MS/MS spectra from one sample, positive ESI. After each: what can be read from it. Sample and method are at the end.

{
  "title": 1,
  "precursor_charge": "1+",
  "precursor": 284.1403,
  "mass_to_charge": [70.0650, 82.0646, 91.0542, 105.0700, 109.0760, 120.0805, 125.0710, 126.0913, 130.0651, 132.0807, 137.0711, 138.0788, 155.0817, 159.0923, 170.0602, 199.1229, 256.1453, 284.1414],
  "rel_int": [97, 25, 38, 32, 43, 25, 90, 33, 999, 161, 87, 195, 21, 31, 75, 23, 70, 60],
  "ann": ["C4H8N+", "", "", "", "", "", "C6H9N2O+ loss of C10H9NO", "", "C9H8N+ loss of C7H10N2O2", "C9H10N+ loss of C7H8N2O2", "", "", "", "C10H11N2+ loss of C6H7NO2", "C11H8NO+ loss of C5H10N2O", "", "", "precursor"]
}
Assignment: Formula C16H17N3O2, ion [M+H]+. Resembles cyclo(L-Trp-L-Pro) (O=C1NC(Cc2c[nH]c3ccccc23)C(=O)N2CCCC12) but not peak for peak; possibly an isomer. Belongs to Carboxylic acids and derivatives. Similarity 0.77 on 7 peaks. tR 33 s.

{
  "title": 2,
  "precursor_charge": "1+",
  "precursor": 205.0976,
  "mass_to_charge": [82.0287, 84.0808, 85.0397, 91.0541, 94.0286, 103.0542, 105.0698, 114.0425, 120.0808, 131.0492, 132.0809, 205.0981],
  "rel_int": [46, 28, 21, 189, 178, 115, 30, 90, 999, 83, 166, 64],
  "ann": ["C4H4NO+ loss of C7H9NO", "", "", "C7H7+ loss of C4H6N2O2", "C5H4NO+ loss of C6H9NO", "C8H7+ loss of C3H6N2O2", "", "", "C8H10N+ loss of C3H3NO2", "C9H7O+ loss of C2H6N2O", "C9H10N+ loss of C2H3NO2", "precursor"]
}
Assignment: Ion C11H13N2O2+, likely [M+H]+ of C11H12N2O2; structure open. Class: Carboxylic acids and derivatives. tR 34 s.
Structure candidates for C11H12N2O2 [M+H]+, most likely first: O=C1CNC(=O)C(Cc2ccccc2)N1 43%; other 57%

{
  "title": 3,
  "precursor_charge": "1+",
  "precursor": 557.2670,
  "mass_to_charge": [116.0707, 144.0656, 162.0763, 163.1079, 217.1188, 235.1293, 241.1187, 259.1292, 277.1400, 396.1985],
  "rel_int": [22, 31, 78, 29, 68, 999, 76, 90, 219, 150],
  "ann": ["", "", "C6H12NO4+", "", "C9H17N2O4+", "C9H19N2O5+", "C11H17N2O4+", "C11H19N2O5+", "C11H21N2O6+", "C15H30N3O9+ loss of C6H11NO4"]
}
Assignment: Ion C21H41N4O13+, likely [M+H]+ of C21H40N4O13; structure open. Class: Organooxygen compounds. tR 39 s.

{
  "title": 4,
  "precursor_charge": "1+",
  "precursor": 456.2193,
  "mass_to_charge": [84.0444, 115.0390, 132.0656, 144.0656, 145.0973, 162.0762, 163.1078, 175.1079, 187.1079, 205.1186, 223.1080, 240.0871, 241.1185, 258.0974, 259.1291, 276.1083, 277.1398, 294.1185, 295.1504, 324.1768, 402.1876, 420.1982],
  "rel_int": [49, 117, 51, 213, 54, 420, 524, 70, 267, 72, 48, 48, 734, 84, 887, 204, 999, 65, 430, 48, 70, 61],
  "ann": ["C4H6NO+", "C5H7O3+", "C5H10NO3+", "C6H10NO3+", "C6H13N2O2+", "C6H12NO4+", "C6H15N2O3+", "C7H15N2O3+", "C8H15N2O3+", "C8H17N2O4+", "C11H15N2O3+", "C11H14NO5+", "C11H17N2O4+", "", "C11H19N2O5+ loss of C6H15NO6", "C11H18NO7+ loss of C6H16N2O4", "C11H21N2O6+ loss of C6H13NO5", "C11H20NO8+ loss of C6H14N2O3", "C11H23N2O7+ loss of C6H11NO4", "C12H26N3O7+ loss of C5H8O4", "C17H28N3O8+ loss of 3 H2O", "C17H30N3O9+ loss of 2 H2O"]
}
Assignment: Ion C17H34N3O11+, likely [M+H]+ of C17H33N3O11; structure open. Class: Organooxygen compounds. tR 39 s.

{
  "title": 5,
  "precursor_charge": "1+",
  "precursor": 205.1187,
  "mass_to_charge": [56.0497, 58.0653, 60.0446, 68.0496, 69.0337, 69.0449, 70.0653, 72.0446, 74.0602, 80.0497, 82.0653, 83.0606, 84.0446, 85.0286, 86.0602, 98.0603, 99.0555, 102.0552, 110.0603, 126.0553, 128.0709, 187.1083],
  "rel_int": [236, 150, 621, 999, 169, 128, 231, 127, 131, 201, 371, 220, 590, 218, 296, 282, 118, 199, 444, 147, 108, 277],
  "ann": ["C3H6N+ loss of C5H11NO4", "C3H8N+ loss of C5H9NO4", "C2H6NO+ loss of C6H11NO3", "C4H6N+ loss of C4H11NO4", "C4H5O+ loss of C4H12N2O3", "C3H5N2+ loss of C5H12O4", "C4H8N+ loss of C4H9NO4", "C3H6NO+ loss of C5H11NO3", "C3H8NO+ loss of C5H9NO3", "C5H6N+ loss of C3H11NO4", "C5H8N+ loss of C3H9NO4", "C4H7N2+ loss of C4H10O4", "C4H6NO+ loss of C4H11NO3", "C4H5O2+ loss of C4H12N2O2", "C4H8NO+ loss of C4H9NO3", "C5H8NO+ loss of C3H9NO3", "C4H7N2O+ loss of C4H10O3", "C4H8NO2+ loss of C4H9NO2", "C6H8NO+ loss of C2H9NO3", "C6H8NO2+ loss of C2H9NO2", "C6H10NO2+ loss of C2H7NO2", "C8H15N2O3+ loss of H2O"]
}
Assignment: Composition C8H17N2O4+; not identified further. tR 39 s.

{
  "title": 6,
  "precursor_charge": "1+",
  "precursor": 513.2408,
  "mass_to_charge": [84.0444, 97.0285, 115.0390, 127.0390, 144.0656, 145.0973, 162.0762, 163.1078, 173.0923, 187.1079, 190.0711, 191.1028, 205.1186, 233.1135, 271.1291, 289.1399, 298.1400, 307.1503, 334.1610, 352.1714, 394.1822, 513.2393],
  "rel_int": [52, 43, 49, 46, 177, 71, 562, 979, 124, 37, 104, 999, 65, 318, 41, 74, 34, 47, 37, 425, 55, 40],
  "ann": ["C4H6NO+", "C5H5O2+", "C5H7O3+", "C6H7O3+", "C6H10NO3+", "C6H13N2O2+", "C6H12NO4+", "C6H15N2O3+", "C7H13N2O3+", "", "C7H12NO5+", "C7H15N2O4+", "C8H17N2O4+", "C9H17N2O5+", "C12H19N2O5+", "C12H21N2O6+", "", "C12H23N2O7+", "", "C13H26N3O8+ loss of C6H11NO4", "C15H28N3O9+ loss of C4H9NO3", "precursor"]
}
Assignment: Ion C19H37N4O12+, likely [M+H]+ of C19H36N4O12; structure open. Class: Organooxygen compounds. tR 40 s.

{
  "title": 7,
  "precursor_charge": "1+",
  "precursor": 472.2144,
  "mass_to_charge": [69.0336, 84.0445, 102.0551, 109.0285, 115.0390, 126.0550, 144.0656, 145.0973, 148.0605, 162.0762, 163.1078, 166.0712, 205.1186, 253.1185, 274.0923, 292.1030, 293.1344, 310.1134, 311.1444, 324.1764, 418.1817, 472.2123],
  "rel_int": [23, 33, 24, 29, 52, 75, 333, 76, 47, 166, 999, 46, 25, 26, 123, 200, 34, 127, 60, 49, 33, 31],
  "ann": ["", "", "", "", "C5H7O3+", "C6H8NO2+", "C6H10NO3+", "C6H13N2O2+", "C5H10NO4+", "C6H12NO4+", "C6H15N2O3+", "C5H12NO5+", "", "", "", "C11H18NO8+ loss of C6H16N2O4", "", "C11H20NO9+ loss of C6H14N2O3", "C11H23N2O8+ loss of C6H11NO4", "C12H26N3O7+ loss of C5H8O5", "", "precursor"]
}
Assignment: Composition C17H34N3O12+; not identified further. Another ion of the same compound would help confirm this. tR 40 s.

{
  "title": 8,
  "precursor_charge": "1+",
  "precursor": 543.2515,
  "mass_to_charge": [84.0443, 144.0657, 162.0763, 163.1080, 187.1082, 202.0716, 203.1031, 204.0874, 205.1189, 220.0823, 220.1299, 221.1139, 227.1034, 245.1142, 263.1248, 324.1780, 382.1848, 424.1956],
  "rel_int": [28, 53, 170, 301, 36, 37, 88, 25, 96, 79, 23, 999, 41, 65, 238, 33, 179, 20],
  "ann": ["", "C6H10NO3+", "C6H12NO4+", "C6H15N2O3+", "", "", "C8H15N2O4+", "", "C8H17N2O4+", "C8H14NO6+", "", "C8H17N2O5+", "C10H15N2O4+", "C10H17N2O5+", "C10H19N2O6+", "", "", ""]
}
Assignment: Ion C20H39N4O13+, likely [M+H]+ of C20H38N4O13; structure open. Class: Organooxygen compounds. tR 40 s.

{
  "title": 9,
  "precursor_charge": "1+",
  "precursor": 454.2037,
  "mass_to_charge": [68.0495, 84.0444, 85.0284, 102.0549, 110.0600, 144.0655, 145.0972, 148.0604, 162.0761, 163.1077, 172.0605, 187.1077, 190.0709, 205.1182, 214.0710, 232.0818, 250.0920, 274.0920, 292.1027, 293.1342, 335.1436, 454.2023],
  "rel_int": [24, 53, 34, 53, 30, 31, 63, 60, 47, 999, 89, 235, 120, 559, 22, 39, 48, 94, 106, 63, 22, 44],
  "ann": ["", "C4H6NO+", "", "C4H8NO2+", "", "", "C6H13N2O2+", "C5H10NO4+", "C6H12NO4+", "C6H15N2O3+", "C7H10NO4+", "C8H15N2O3+", "C7H12NO5+", "C8H17N2O4+", "", "", "C9H16NO7+", "C11H16NO7+ loss of C6H16N2O4", "C11H18NO8+ loss of C6H14N2O3", "C11H21N2O7+ loss of C6H11NO4", "", "precursor"]
}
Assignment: Ion C17H32N3O11+, likely [M+H]+ of C17H31N3O11; structure open. tR 40 s.
Structure candidates for C17H31N3O11 [M+H]+, most likely first: 3''-Oxogentamicin A2, NC1CC(N)C(OC2OC(CO)C(O)C(O)C2N)C(O)C1OC1OCC(O)C(=O)C1O 14%; other 86%

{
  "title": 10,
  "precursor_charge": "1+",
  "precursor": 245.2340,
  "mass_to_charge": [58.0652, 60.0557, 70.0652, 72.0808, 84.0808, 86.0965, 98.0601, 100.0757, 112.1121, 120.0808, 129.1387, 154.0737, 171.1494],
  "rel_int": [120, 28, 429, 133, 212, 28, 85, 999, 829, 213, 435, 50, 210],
  "ann": ["C3H8N+ loss of C9H21N3O", "", "", "C4H10N+ loss of C8H19N3O", "C5H10N+ loss of C7H19N3O", "", "", "C5H10NO+ from *CCCNC(C)=O", "C7H14N+ loss of C5H15N3O", "", "C7H17N2+ from *CCCCNCCCN", "", "C9H19N2O+ from *CCCCNCCCNC(C)=O"]
}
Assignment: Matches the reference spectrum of N1-acetylspermine. Formula C12H28N4O, ion [M+H]+, structure CC(=O)NCCCNCCCCNCCCN. A positional isomer or stereoisomer could give the same spectrum. Belongs to Organic acids and derivatives > Carboxylic acids and derivatives. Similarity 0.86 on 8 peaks. tR 41 s.

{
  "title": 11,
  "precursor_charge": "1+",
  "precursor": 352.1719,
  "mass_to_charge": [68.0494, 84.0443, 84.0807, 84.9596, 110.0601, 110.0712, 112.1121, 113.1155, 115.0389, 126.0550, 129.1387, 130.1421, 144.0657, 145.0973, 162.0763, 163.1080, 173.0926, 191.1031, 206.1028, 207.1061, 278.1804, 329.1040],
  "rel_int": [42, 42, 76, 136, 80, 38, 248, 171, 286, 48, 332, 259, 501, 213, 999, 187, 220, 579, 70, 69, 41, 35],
  "ann": ["C4H6N+", "C4H6NO+", "C5H10N+", "", "C6H8NO+", "", "C7H14N+", "", "C5H7O3+", "C6H8NO2+", "C7H17N2+", "", "C6H10NO3+", "C6H13N2O2+", "C6H12NO4+ loss of C7H14N2O4", "C6H15N2O3+ loss of C7H11NO5", "C7H13N2O3+ loss of C6H13NO5", "C7H15N2O4+ loss of C6H11NO4", "C8H16NO5+ loss of C5H10N2O3", "", "", ""]
}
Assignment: Ion C13H26N3O8+, likely [M+H]+ of C13H25N3O8; structure open. Class: Organooxygen compounds. tR 41 s.

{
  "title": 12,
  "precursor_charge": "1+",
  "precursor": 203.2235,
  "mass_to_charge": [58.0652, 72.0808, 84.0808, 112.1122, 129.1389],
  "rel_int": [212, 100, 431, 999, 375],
  "ann": ["C3H8N+ loss of C7H19N3", "C4H10N+ loss of C6H17N3", "C5H10N+ loss of C5H17N3", "", "C7H17N2+ from *CCCCNCCCN"]
}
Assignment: Level 2: Spermine | C10H26N4 | [M+H]+ | NCCCNCCCCNCCCN Regioisomers cannot be ruled out by MS2. Belongs to Organonitrogen compounds. tR 42 s.

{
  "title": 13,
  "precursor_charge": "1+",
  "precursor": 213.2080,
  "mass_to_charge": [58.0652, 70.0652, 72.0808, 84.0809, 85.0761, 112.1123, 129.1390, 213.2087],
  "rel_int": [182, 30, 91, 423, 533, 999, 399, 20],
  "ann": ["C3H8N+ loss of C8H17N3", "", "C4H10N+ loss of C7H15N3", "C5H10N+ loss of C6H15N3", "C4H9N2+ loss of C7H16N2", "C7H14N+ loss of C4H11N3", "C7H17N2+ loss of C4H8N2", "precursor"]
}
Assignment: Composition C11H25N4+; not identified further. tR 45 s.

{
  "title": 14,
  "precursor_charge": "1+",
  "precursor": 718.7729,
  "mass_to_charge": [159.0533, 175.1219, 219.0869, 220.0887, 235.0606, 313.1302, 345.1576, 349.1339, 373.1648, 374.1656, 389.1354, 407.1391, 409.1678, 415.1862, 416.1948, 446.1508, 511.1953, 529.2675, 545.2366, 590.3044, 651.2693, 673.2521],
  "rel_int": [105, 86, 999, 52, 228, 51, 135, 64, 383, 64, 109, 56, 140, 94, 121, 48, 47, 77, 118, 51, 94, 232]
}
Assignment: Unassigned. tR 47 s.

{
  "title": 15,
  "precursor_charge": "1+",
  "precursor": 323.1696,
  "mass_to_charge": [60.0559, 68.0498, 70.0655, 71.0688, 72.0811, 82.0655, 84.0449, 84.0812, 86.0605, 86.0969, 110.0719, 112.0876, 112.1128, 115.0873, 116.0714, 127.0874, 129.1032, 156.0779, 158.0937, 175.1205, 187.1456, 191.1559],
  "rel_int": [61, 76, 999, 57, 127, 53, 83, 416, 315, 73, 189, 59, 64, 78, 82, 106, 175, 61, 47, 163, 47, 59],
  "ann": ["", "C4H6N+", "C4H8N+", "", "C4H10N+", "C5H8N+", "C4H6NO+", "C5H10N+", "C4H8NO+", "C5H12N+", "C5H8N3+", "C5H10N3+", "C7H14N+", "C5H11N2O+", "C5H10NO2+", "", "C6H13N2O+ loss of C7H11N2NaO3", "C9H11NNa+ loss of C4H13N3O4", "C9H13NNa+ loss of C4H11N3O4", "C9H16N2Na+ loss of C4H8N2O4", "", ""]
}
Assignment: Ion C13H24N4NaO4+, likely [M+Na]+ of C13H24N4O4; structure open. Class: Polypeptides. Another ion of the same compound would help confirm this. tR 49 s.

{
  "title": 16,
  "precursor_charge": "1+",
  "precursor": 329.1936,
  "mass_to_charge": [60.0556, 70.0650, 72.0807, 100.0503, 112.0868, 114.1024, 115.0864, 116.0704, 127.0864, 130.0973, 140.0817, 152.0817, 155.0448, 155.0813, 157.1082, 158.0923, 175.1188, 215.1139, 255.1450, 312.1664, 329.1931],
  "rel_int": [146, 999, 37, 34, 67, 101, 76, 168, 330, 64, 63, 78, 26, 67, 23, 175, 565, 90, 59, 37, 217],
  "ann": ["", "C4H8N+", "C4H10N+", "", "C5H10N3+", "C5H12N3+", "C5H11N2O+", "C5H10NO2+", "", "C5H12N3O+ loss of C8H13N3O3", "C6H10N3O+ loss of C7H15N3O3", "", "C6H7N2O3+ loss of C7H18N4O", "", "C6H13N4O+ loss of C7H12N2O3", "C6H12N3O2+ loss of C7H13N3O2", "C6H15N4O2+ loss of C7H10N2O2", "", "C11H19N4O3+ loss of C2H6N2O", "C13H22N5O4+ loss of NH3", "precursor"]
}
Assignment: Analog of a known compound (CCC(C)C(N)C(=O)N1CCCC1C(=O)NC(CCCN=C(N)N)C(=O)O); mass difference -56.0626, -C4H8. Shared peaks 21, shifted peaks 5. Ion C13H25N6O4+, neutral C13H24N6O4. The formula is firmer than the structure. tR 50 s.

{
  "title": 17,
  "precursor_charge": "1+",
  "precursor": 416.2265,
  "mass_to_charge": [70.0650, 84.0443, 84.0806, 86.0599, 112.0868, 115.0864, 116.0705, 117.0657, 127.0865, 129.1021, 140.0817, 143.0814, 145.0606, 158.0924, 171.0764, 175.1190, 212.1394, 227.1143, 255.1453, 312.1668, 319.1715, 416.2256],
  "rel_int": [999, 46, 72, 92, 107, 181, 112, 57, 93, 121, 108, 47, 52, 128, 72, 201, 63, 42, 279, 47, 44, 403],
  "ann": ["C4H8N+", "C4H6NO+", "C5H10N+", "C4H8NO+", "C5H10N3+", "C5H11N2O+", "C5H10NO2+", "C4H9N2O2+", "", "C6H13N2O+", "C6H10N3O+", "C6H11N2O2+", "C5H9N2O3+", "C6H12N3O2+", "C7H11N2O3+", "C6H15N4O2+", "C10H18N3O2+", "C9H15N4O3+ loss of C7H15N3O3", "C11H19N4O3+ loss of C5H11N3O3", "C13H22N5O4+ loss of C3H8N2O2", "C11H23N6O5+ loss of C5H7NO", "precursor"]
}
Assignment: Ion C16H30N7O6+, likely [M+H]+ of C16H29N7O6; structure open. Class: Polypeptides. tR 50 s.

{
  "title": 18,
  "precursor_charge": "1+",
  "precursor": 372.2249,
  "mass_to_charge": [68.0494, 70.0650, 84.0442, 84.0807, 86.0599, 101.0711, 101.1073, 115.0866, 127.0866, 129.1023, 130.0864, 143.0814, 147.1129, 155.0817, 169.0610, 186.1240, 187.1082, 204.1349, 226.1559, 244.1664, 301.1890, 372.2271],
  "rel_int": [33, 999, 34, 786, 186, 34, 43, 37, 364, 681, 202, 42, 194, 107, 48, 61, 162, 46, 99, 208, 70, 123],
  "ann": ["", "C4H8N+", "", "C5H10N+", "C4H8NO+", "", "C5H13N2+", "", "", "C6H13N2O+", "C6H12NO2+", "C6H11N2O2+", "C6H15N2O2+", "", "C7H9N2O3+", "C8H16N3O2+ loss of C8H14N2O3", "C8H15N2O3+ loss of C8H15N3O2", "C8H18N3O3+ loss of C8H12N2O2", "C11H20N3O2+ loss of C5H10N2O3", "C11H22N3O3+ loss of C5H8N2O2", "", "precursor"]
}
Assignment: Ion C16H30N5O5+, likely [M+H]+ of C16H29N5O5; structure open. Class: Polypeptides. tR 50 s.
Structure candidates for C16H29N5O5 [M+H]+, most likely first: CC(N)C(=O)NCC(=O)N1CCCC1C(=O)NC(CCCCN)C(=O)O (in silico) 23%; other 77%

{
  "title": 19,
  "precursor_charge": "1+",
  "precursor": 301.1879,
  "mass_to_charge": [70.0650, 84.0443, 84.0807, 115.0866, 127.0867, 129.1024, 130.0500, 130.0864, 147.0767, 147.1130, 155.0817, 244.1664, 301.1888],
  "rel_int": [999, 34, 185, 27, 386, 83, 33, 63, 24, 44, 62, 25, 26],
  "ann": ["C4H8N+", "", "C5H10N+", "", "", "C6H13N2O+ loss of C7H12N2O3", "", "C6H12NO2+ loss of C7H13N3O2", "", "C6H15N2O2+ loss of C7H10N2O2", "", "", "precursor"]
}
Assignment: Composition C13H25N4O4+; not identified further. Class: Polypeptides. tR 50 s.

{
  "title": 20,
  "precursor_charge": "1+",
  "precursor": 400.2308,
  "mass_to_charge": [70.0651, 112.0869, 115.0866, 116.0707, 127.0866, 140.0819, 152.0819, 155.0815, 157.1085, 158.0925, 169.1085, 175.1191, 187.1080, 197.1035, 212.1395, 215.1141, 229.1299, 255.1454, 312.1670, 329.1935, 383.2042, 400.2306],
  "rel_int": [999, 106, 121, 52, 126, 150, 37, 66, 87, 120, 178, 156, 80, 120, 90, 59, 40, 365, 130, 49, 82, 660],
  "ann": ["C4H8N+", "C5H10N3+", "C5H11N2O+", "C5H10NO2+", "", "C6H10N3O+", "", "", "C6H13N4O+", "C6H12N3O2+", "C7H13N4O+", "C6H15N4O2+", "C8H15N2O3+", "C8H13N4O2+", "C10H18N3O2+ loss of C6H12N4O3", "C8H15N4O3+ loss of C8H15N3O2", "", "C11H19N4O3+ loss of C5H11N3O2", "C13H22N5O4+ loss of C3H8N2O", "C13H25N6O4+ loss of C3H5NO", "C16H27N6O5+ loss of NH3", "precursor"]
}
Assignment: Ion C16H30N7O5+, likely [M+H]+ of C16H29N7O5; structure open. Class: Polypeptides. tR 50 s.

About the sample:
Sample origin: Burkholderia
Instrument: Orbitrap ID-X
Preparation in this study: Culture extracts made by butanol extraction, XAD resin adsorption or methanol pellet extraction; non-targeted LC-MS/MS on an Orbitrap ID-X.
Medium: 2S4G
Extract: XAD resin
Method: Orbitrap ID-X LC-MS/MS
Title: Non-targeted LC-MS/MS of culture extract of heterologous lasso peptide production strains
